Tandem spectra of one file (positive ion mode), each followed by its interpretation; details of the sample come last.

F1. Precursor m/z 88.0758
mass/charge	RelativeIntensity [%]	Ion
53.039	7.2	C4H5+ (loss of H2O + NH3)
56.965	3.5
59.050	1.7
60.045	1.5
70.065	100.0	C4H8N+ (loss of H2O)
71.050	11.7	C4H7O+ (loss of NH3)
79.018	1.5
88.076	66.7	precursor
-> C4H10NO+; most likely C4H9NO as [M+H]+. No structure assigned. Retention 1.0 min.
Ranked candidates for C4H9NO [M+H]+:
- 3-aminobut-3-en-2-ol, C=C(N)C(C)O, p=12%
- 1-aminobut-3-en-1-ol, C=CCC(N)O, p=4%
- 2-methylazetidin-2-ol, CC1(O)CCN1, p=4%
- something else, p=80%

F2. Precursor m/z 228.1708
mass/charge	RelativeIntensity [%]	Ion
70.065	100.0	C4H8N+
72.081	41.7	C4H10N+
84.045	28.4	C4H6NO+
84.081	6.6	C5H10N+
86.097	76.6	C5H12N+
98.060	13.2	C5H8NO+
112.076	12.1	C6H10NO+
115.087	94.7	C5H11N2O+
116.071	31.5	C5H10NO2+
118.086	31.2	C5H12NO2+
126.092	12.3	C7H12NO+
127.087	7.7	C6H11N2O+
138.092	9.9	C8H12NO+ (loss of C3H10N2O)
140.071	7.7	C7H10NO2+ (loss of C4H12N2)
149.060	16.2
154.087	6.3	C8H12NO2+ (loss of C3H10N2)
155.118	9.9	C8H15N2O+ (loss of C3H7NO)
169.098	21.9	C8H13N2O2+ (loss of C3H9N)
183.113	54.8	C9H15N2O2+ (loss of C2H7N)
183.150	52.4	C10H19N2O+ (loss of CH3NO)
211.109	23.8
211.144	8.9	C11H19N2O2+ (loss of NH3)
-> The ion is C11H22N3O2+. Retention 1.0 min.

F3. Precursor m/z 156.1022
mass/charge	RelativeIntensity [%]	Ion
58.066	7.3	C3H8N+ (loss of C5H6O2)
69.034	6.5	C4H5O+ (loss of C4H9NO)
70.065	16.4	C4H8N+ (loss of C4H6O2)
72.081	18.3	C4H10N+ (loss of C4H4O2)
82.065	9.3	C5H8N+ (loss of C3H6O2)
86.097	48.2	C5H12N+ (loss of C3H2O2)
88.076	5.0	C4H10NO+ (loss of C4H4O)
95.086	9.1	C7H11+ (loss of CH3NO2)
96.081	8.0	C6H10N+ (loss of C2H4O2)
97.065	13.1	C6H9O+ (loss of C2H5NO)
98.060	15.2	C5H8NO+ (loss of C3H6O)
110.060	22.7	C6H8NO+ (loss of C2H6O)
110.096	4.9	C7H12N+ (loss of CH2O2)
112.076	7.9	C6H10NO+ (loss of C2H4O)
114.055	5.9	C5H8NO2+ (loss of C3H6)
114.092	31.7	C6H12NO+ (loss of C2H2O)
124.076	26.2	C7H10NO+ (loss of CH4O)
125.071	15.4
128.071	6.7	C6H10NO2+ (loss of C2H4)
128.119	5.7
138.092	60.8	C8H12NO+ (loss of H2O)
156.102	100.0	precursor
-> The ion is C8H14NO2+. Retention 1.0 min.

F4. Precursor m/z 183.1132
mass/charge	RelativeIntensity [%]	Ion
69.034	14.7	C4H5O+
70.066	52.0	C4H8N+
72.081	30.0	C4H10N+
84.081	13.4	C5H10N+ (loss of C4H5NO2)
84.960	45.8
98.060	23.1	C5H8NO+ (loss of C4H7NO)
109.065	24.0	C7H9O+ (loss of C2H6N2O)
112.076	19.7	C6H10NO+ (loss of C3H5NO)
114.957	25.5
115.087	57.4	C5H11N2O+ (loss of C4H4O)
117.980	28.9
126.055	14.2	C6H8NO2+ (loss of C3H7N)
126.092	28.6	C7H12NO+ (loss of C2H3NO)
140.071	18.8	C7H10NO2+ (loss of C2H5N)
140.108	32.6	C8H14NO+ (loss of HNCO)
143.118	57.8
154.086	100.0	C8H12NO2+ (loss of CH3N)
157.133	15.0
166.087	25.6	C9H12NO2+ (loss of NH3)
167.118	36.3
168.102	82.8
168.139	22.6
-> Ion formula probably C9H15N2O2+. Retention 1.0 min.

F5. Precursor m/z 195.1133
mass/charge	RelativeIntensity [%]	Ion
70.066	18.1	C4H8N+
89.060	9.5
94.029	27.1	C5H4NO+
123.056	8.6	C6H7N2O+ (loss of C4H8O)
136.076	17.7	C8H10NO+ (loss of C2H5NO)
137.071	35.0	C7H9N2O+ (loss of C3H6O)
137.108	8.3	C8H13N2+ (loss of C2H2O2)
149.071	8.1	C8H9N2O+ (loss of C2H6O)
149.108	70.7	C9H13N2+ (loss of CH2O2)
150.092	32.5	C9H12NO+ (loss of CH3NO)
151.087	19.6	C8H11N2O+ (loss of C2H4O)
163.123	12.6
164.071	9.9	C9H10NO2+ (loss of CH5N)
165.066	8.4	C8H9N2O2+ (loss of C2H6)
167.118	10.6	C9H15N2O+ (loss of CO)
176.106	11.0
177.102	27.4	C10H13N2O+ (loss of H2O)
177.139	41.6
178.087	18.2	C10H12NO2+ (loss of NH3)
178.123	11.9
179.118	16.1
195.113	100.0	precursor
-> The ion is C10H15N2O2+. Retention 1.0 min.

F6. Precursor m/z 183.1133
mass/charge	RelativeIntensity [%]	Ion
69.034	50.1	C4H5O+
70.065	23.4	C4H8N+
72.081	100.0	C4H10N+
84.045	13.6	C4H6NO+ (loss of C5H9NO)
84.081	5.8	C5H10N+ (loss of C4H5NO2)
97.969	8.5
98.060	7.5	C5H8NO+ (loss of C4H7NO)
101.950	9.8
112.076	25.6	C6H10NO+ (loss of C3H5NO)
113.964	95.4
115.087	28.9	C5H11N2O+ (loss of C4H4O)
123.081	9.1	C8H11O+ (loss of CH4N2O)
127.087	15.7	C6H11N2O+ (loss of C3H4O)
131.974	10.2
137.108	21.5	C8H13N2+ (loss of CH2O2)
138.092	17.1	C8H12NO+ (loss of CH3NO)
141.103	15.3	C7H13N2O+ (loss of C2H2O)
141.959	27.0
151.087	6.6	C8H11N2O+ (loss of CH4O)
165.103	71.9	C9H13N2O+ (loss of H2O)
166.087	24.3	C9H12NO2+ (loss of NH3)
183.113	33.8	precursor
-> The ion is C9H15N2O2+. Retention 1.0 min.

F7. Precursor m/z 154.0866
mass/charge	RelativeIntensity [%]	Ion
55.018	10.3	C3H3O+ (loss of C5H9NO)
56.050	5.5	C3H6N+ (loss of C5H6O2)
58.066	6.8	C3H8N+ (loss of C5H4O2)
59.073	5.1
67.055	5.3	C5H7+ (loss of C3H5NO2)
70.066	22.7	C4H8N+ (loss of C4H4O2)
82.065	7.7	C5H8N+ (loss of C3H4O2)
84.081	79.9	C5H10N+ (loss of C3H2O2)
93.070	7.8	C7H9+ (loss of CH3NO2)
94.029	7.5	C5H4NO+ (loss of C3H8O)
94.065	6.6	C6H8N+ (loss of C2H4O2)
99.092	23.7
100.076	7.8	C5H10NO+ (loss of C3H2O)
111.081	13.0	C7H11O+ (loss of HNCO)
111.092	6.5
112.076	11.1	C6H10NO+ (loss of C2H2O)
113.964	7.3
125.071	6.4
126.092	14.6	C7H12NO+ (loss of CO)
136.076	12.7	C8H10NO+ (loss of H2O)
137.060	8.3	C8H9O2+ (loss of NH3)
154.087	100.0	precursor
-> The ion is C8H12NO2+. Retention 1.0 min.

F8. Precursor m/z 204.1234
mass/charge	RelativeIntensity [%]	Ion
70.066	2.5
81.070	12.0	C6H9+
81.943	2.1
109.065	100.0	C7H9O+ (loss of C2H9NO3)
110.061	2.9
110.068	3.2
111.044	5.4	C6H7O2+ (loss of C3H11NO2)
120.081	3.2
123.081	23.5	C8H11O+ (loss of CH7NO3)
124.085	3.4
127.076	5.5	C7H11O2+ (loss of C2H7NO2)
141.092	11.2	C8H13O2+ (loss of CH5NO2)
169.086	70.8	C9H13O3+ (loss of H2O + NH3)
170.089	3.7
172.096	3.6
188.108	2.7
-> The ion is C9H18NO4+. Likely class: Lactones. Retention 1.0 min.

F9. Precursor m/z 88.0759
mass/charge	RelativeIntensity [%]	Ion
53.039	8.9	C4H5+ (loss of H2O + NH3)
56.965	4.1
60.045	2.9
70.066	100.0	C4H8N+ (loss of H2O)
71.050	13.5	C4H7O+ (loss of NH3)
88.076	69.9	precursor
-> C4H10NO+; most likely C4H9NO as [M+H]+. No structure assigned. Retention 1.1 min.
Ranked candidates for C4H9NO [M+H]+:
- 3-aminobut-3-en-2-ol, C=C(N)C(C)O, p=12%
- 1-aminobut-3-en-1-ol, C=CCC(N)O, p=4%
- 2-methylazetidin-2-ol, CC1(O)CCN1, p=4%
- something else, p=80%

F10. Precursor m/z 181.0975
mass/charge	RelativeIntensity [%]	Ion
55.018	6.1	C3H3O+
70.065	75.4	C4H8N+
82.065	4.6	C5H8N+ (loss of C4H5NO2)
84.045	6.7	C4H6NO+ (loss of C5H7NO)
105.034	8.6	C7H5O+ (loss of C2H8N2O)
108.044	4.2	C6H6NO+ (loss of C3H7NO)
111.969	7.7
112.039	7.7	C5H6NO2+ (loss of C4H7N)
121.065	25.2	C8H9O+ (loss of CH4N2O)
123.044	5.1	C7H7O2+ (loss of C2H6N2)
124.040	4.2	C6H6NO2+ (loss of C3H7N)
135.056	21.2	C7H7N2O+ (loss of C2H6O)
136.076	7.4	C8H10NO+ (loss of CH3NO)
138.092	3.7
139.087	6.7	C7H11N2O+ (loss of C2H2O)
153.102	100.0	C8H13N2O+ (loss of CO)
154.106	4.5
163.087	9.6	C9H11N2O+ (loss of H2O)
163.124	5.4
164.071	8.5	C9H10NO2+ (loss of NH3)
164.107	4.3
181.098	61.6	precursor
-> The ion is C9H13N2O2+. Retention 1.1 min.

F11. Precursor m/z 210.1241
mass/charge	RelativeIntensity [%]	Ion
68.050	6.9	C4H6N+
70.066	27.3	C4H8N+
105.034	48.9	C7H5O+
110.060	7.8	C6H8NO+
136.076	6.2	C8H10NO+ (loss of C2H6N2O)
137.071	8.1	C7H9N2O+ (loss of C3H7NO)
139.087	75.0	C7H11N2O+ (loss of C3H5NO)
149.060	98.9	C9H9O2+ (loss of CH7N3)
149.893	4.9
150.092	5.9	C9H12NO+ (loss of CH4N2O)
151.087	11.6	C8H11N2O+ (loss of C2H5NO)
164.107	10.6
165.067	6.8	C8H9N2O2+ (loss of C2H7N)
165.102	51.0	C9H13N2O+ (loss of CH3NO)
179.082	6.3	C9H11N2O2+ (loss of CH5N)
180.102	5.4
191.118	10.2
192.102	12.7
193.098	58.3	C10H13N2O2+ (loss of NH3)
193.134	48.6
194.100	7.2
210.125	100.0	precursor
-> The ion is C10H16N3O2+. Retention 1.1 min.

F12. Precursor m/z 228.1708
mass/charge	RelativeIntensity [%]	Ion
70.065	36.8	C4H8N+
72.081	4.0
84.081	5.4	C5H10N+
86.060	6.2	C4H8NO+
86.097	39.3	C5H12N+
109.065	2.8
115.087	100.0	C5H11N2O+
116.071	7.2	C5H10NO2+
123.081	2.8
126.092	3.1
127.087	15.2	C6H11N2O+
141.103	3.5
149.060	9.8
153.103	6.1	C8H13N2O+ (loss of C3H9NO)
154.086	4.0	C8H12NO2+ (loss of C3H10N2)
155.082	6.5	C7H11N2O2+ (loss of C4H11N)
171.150	9.5	C9H19N2O+ (loss of C2H3NO)
183.113	3.1
183.150	7.0	C10H19N2O+ (loss of CH3NO)
196.108	5.3
211.145	4.9	C11H19N2O2+ (loss of NH3)
228.171	3.8	precursor
-> The ion is C11H22N3O2+. Retention 1.1 min.

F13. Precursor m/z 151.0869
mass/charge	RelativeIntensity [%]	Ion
58.066	34.8	C3H8N+ (loss of C5H3NO)
59.073	30.6
68.050	22.6	C4H6N+ (loss of C4H5NO)
70.066	47.8	C4H8N+ (loss of C4H3NO)
84.081	61.0	C5H10N+ (loss of C3HNO)
85.076	27.3	C4H9N2+ (loss of C4H2O)
93.070	62.7	C7H9+ (loss of CH2N2O)
94.029	35.9	C5H4NO+ (loss of C3H7N)
94.065	39.8	C6H8N+ (loss of C2H3NO)
96.081	34.0	C6H10N+ (loss of C2HNO)
110.097	22.7
111.081	100.0	C7H11O+ (loss of CN2)
111.092	53.2
112.076	46.4	C6H10NO+ (loss of C2HN)
122.061	42.0	C7H8NO+ (loss of CH3N)
124.076	58.9	C7H10NO+ (loss of HCN)
125.108	25.1
126.092	73.3
130.017	47.9
135.092	40.8
136.077	82.5
136.086	24.5
-> The ion is C8H11N2O+. Retention 1.1 min.
Ranked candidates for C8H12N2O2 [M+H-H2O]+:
- Hexamethylene diisocyanate, O=C=NCCCCCCN=C=O, p=23%
- something else, p=77%

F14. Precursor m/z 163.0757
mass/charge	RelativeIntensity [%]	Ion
79.921	3.4
80.050	4.9
85.952	3.8
105.034	100.0	C7H5O+ (loss of C3H6O)
120.081	3.5
121.076	14.8
136.076	5.8
146.096	10.9
163.075	32.8	precursor
-> C10H11O2+; most likely C10H10O2 as [M+H]+. No structure assigned. Retention 1.1 min.
Ranked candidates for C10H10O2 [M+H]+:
- Allyl benzoate, C=CCOC(=O)c1ccccc1, p=29%
- Benzoylacetone, CC(=O)CC(=O)c1ccccc1, p=14%
- 1-(7-methoxycyclohepta-1,3,4,6-tetraen-1-yl)ethanone, COC1=CC=C=CC=C1C(C)=O, p=11%
- something else, p=46%

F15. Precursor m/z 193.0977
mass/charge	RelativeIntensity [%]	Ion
70.065	3.8	C4H8N+
80.050	3.6	C5H6N+
82.065	1.5	C5H8N+
84.081	1.4	C5H10N+
96.045	1.6	C5H6NO+ (loss of C5H7NO)
99.045	1.5	C5H7O2+ (loss of C5H6N2)
106.065	1.8	C7H8N+ (loss of C3H5NO2)
107.967	1.9
114.056	1.3	C5H8NO2+ (loss of C5H5N)
124.040	2.5	C6H6NO2+ (loss of C4H7N)
134.097	2.1	C9H12N+ (loss of CHNO2)
137.107	1.5	C8H13N2+ (loss of C2O2)
148.076	4.8	C9H10NO+ (loss of CH3NO)
148.113	1.5
151.087	2.6	C8H11N2O+ (loss of C2H2O)
165.102	15.3	C9H13N2O+ (loss of CO)
174.092	3.5
175.087	3.1	C10H11N2O+ (loss of H2O)
175.123	2.5
176.071	3.5	C10H10NO2+ (loss of NH3)
176.107	11.5
193.098	100.0	precursor
-> The ion is C10H13N2O2+. Retention 1.2 min.

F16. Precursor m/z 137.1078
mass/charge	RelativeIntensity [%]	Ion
68.050	1.9	C4H6N+ (loss of C4H7N)
80.050	2.9	C5H6N+ (loss of C3H7N)
81.070	1.2	C6H9+ (loss of C2H4N2)
91.054	1.5	C7H7+ (loss of CH6N2)
92.049	2.3	C6H6N+ (loss of C2H7N)
95.060	5.9	C5H7N2+ (loss of C3H6)
96.081	1.9	C6H10N+ (loss of C2H3N)
108.045	1.4
108.068	2.2	C6H8N2+•
109.076	3.0	C6H9N2+ (loss of C2H4)
110.060	2.2
118.065	1.6
120.081	1.7	C8H10N+ (loss of NH3)
137.108	100.0	precursor
-> The ion is C8H13N2+. Retention 1.2 min.

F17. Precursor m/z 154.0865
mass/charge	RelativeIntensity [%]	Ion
58.065	4.0	C3H8N+ (loss of C5H4O2)
59.073	4.1
68.050	12.2	C4H6N+ (loss of C4H6O2)
70.066	27.2	C4H8N+ (loss of C4H4O2)
84.081	7.3	C5H10N+ (loss of C3H2O2)
85.076	5.6
93.070	4.7	C7H9+ (loss of CH3NO2)
108.081	3.2	C7H10N+ (loss of CH2O2)
109.958	2.9
110.060	3.3	C6H8NO+ (loss of C2H4O)
110.097	15.2	C7H12N+ (loss of CO2)
111.055	5.5
111.081	8.5	C7H11O+ (loss of HNCO)
111.100	3.6
112.076	21.0	C6H10NO+ (loss of C2H2O)
113.964	3.2
125.071	3.2
126.092	15.4	C7H12NO+ (loss of CO)
130.017	3.3
136.076	11.7	C8H10NO+ (loss of H2O)
137.059	2.8
154.086	100.0	precursor
-> The ion is C8H12NO2+. Retention 1.2 min.

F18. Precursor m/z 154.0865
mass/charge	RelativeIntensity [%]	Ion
56.050	8.2	C3H6N+ (loss of C5H6O2)
69.070	11.5	C5H9+ (loss of C3H3NO2)
70.065	35.2	C4H8N+ (loss of C4H4O2)
72.081	30.0	C4H10N+ (loss of C4H2O2)
84.045	13.0	C4H6NO+ (loss of C4H6O)
86.060	31.5	C4H8NO+ (loss of C4H4O)
95.086	37.6	C7H11+ (loss of CHNO2)
97.065	30.7	C6H9O+ (loss of C2H3NO)
98.060	44.4	C5H8NO+ (loss of C3H4O)
99.044	36.8	C5H7O2+ (loss of C3H5N)
109.065	11.2	C7H9O+ (loss of CH3NO)
110.097	13.8	C7H12N+ (loss of CO2)
111.081	25.2	C7H11O+ (loss of HNCO)
112.076	17.1	C6H10NO+ (loss of C2H2O)
114.091	47.6
114.892	9.9
124.076	100.0	C7H10NO+ (loss of CH2O)
125.071	24.6
138.092	89.2
139.076	18.4
-> The ion is C8H12NO2+. Retention 1.2 min.

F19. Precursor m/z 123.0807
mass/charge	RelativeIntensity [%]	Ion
55.055	1.3	C4H7+ (loss of C4H4O)
79.054	4.2	C6H7+ (loss of C2H4O)
81.070	2.7	C6H9+ (loss of C2H2O)
81.917	1.4
94.066	1.5
95.049	1.7	C6H7O+ (loss of C2H4)
95.086	2.2	C7H11+ (loss of CO)
96.045	2.6
123.081	100.0	precursor
-> The ion is C8H11O+. Retention 1.2 min.
Ranked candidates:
- 1-methylbicyclo[3.2.0]hept-2-en-6-one, CC12C=CCC1C(=O)C2 as [M+H]+, p=5%
- 2-(2-bicyclo[3.1.0]hexanylidene)acetaldehyde, O=CC=C1CCC2CC12 as [M+H]+, p=5%
- 3-[(1R,2R)-2-ethenylcyclopropyl]prop-2-enal, C=CC1CC1C=CC=O as [M+H]+, p=5%
- (1-hydroxycyclohexyl)acetic acid, O=C(O)CC1(O)CCCCC1 as [M+H-2H2O]+, p=3%
- something else, p=82%

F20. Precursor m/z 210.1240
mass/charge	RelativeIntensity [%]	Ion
70.065	7.1	C4H8N+
72.081	12.2	C4H10N+
82.065	2.5	C5H8N+
84.081	3.1	C5H10N+
87.044	9.0	C4H7O2+
96.045	3.5	C5H6NO+
105.034	11.9	C7H5O+
112.040	8.2	C5H6NO2+ (loss of C5H10N2)
113.071	3.7	C5H9N2O+ (loss of C5H7NO)
149.060	33.0	C9H9O2+ (loss of CH7N3)
149.936	2.6
150.091	2.5	C9H12NO+ (loss of CH4N2O)
151.087	2.9	C8H11N2O+ (loss of C2H5NO)
153.103	8.2	C8H13N2O+ (loss of C2H3NO)
165.102	39.4	C9H13N2O+ (loss of CH3NO)
167.081	3.1	C8H11N2O2+ (loss of C2H5N)
179.081	3.0	C9H11N2O2+ (loss of CH5N)
192.101	3.3
193.098	43.0	C10H13N2O2+ (loss of NH3)
193.135	3.3
194.101	2.2
210.124	100.0	precursor
-> The ion is C10H16N3O2+. Retention 1.2 min.

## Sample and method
Source: Homo sapiens
Mass spectrometer: Q Exactive
Treatment: hydrogen peroxide bleaching
Material: tooth crown (enamel and dentin)
Method: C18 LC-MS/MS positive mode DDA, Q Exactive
Project: phase 3 300 human teeth samples
Keywords: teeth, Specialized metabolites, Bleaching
